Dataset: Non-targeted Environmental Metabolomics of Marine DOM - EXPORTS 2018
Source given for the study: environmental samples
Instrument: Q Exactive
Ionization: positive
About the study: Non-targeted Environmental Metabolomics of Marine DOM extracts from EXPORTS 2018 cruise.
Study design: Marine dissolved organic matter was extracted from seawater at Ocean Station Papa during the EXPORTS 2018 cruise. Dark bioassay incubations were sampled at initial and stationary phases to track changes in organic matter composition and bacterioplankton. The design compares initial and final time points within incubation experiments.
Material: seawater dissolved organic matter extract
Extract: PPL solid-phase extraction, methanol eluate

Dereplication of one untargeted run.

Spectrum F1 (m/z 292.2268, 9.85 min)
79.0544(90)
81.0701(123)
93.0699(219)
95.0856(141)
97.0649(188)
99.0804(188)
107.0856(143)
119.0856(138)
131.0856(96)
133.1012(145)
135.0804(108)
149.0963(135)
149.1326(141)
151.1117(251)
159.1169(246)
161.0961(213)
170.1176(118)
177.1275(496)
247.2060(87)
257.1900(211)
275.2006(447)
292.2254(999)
Unassigned.

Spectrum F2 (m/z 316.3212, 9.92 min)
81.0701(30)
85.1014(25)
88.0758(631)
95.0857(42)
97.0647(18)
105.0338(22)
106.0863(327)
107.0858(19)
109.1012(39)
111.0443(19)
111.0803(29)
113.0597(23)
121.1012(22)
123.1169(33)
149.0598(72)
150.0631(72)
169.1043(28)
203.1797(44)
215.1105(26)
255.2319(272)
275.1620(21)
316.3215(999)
Composition C19H42NO2+; not identified further. (p = 0.99)

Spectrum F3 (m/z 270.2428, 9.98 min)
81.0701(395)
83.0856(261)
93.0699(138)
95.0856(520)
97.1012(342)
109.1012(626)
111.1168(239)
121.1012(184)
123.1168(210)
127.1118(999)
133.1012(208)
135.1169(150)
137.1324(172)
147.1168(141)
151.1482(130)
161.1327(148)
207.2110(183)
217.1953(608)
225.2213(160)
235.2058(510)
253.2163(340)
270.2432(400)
Composition C16H32NO2+; not identified further. (p = 0.99)

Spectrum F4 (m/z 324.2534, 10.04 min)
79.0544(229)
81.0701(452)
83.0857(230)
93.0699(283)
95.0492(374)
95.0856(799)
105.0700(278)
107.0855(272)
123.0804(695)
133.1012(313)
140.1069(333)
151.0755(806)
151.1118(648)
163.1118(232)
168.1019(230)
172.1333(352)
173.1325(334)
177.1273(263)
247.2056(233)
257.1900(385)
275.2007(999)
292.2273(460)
Composition C19H34NO3+; not identified further. (p = 0.99)

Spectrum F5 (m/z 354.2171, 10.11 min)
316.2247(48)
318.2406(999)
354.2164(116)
Unassigned.

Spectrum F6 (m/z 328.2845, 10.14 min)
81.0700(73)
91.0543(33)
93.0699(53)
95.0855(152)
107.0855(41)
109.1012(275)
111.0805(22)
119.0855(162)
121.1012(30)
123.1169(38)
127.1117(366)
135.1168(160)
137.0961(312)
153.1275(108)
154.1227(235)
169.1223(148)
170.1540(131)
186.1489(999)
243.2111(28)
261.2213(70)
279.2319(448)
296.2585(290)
Main product ions: 279.2319 C18H31O2+, 186.1489 C10H20NO2+. Composition C19H38NO3+; not identified further. (p = 0.99)

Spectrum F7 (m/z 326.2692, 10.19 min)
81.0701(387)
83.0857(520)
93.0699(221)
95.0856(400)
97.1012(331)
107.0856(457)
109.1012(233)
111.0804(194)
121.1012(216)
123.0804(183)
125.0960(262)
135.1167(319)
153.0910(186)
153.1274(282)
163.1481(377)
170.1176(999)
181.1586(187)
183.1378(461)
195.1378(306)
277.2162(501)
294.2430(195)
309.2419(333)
Peaks explained: 277.2162 C18H29O2+, 170.1176 C9H16NO2+, 83.0857 C6H11+. Composition C19H36NO3+; not identified further. (p = 1.00)

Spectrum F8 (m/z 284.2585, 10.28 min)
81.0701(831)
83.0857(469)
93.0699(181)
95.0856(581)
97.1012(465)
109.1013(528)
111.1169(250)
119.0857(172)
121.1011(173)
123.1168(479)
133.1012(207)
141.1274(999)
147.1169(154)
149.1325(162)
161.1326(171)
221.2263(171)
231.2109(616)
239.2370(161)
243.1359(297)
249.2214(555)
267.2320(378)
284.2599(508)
Composition C17H34NO2+; not identified further. (p = 1.00)
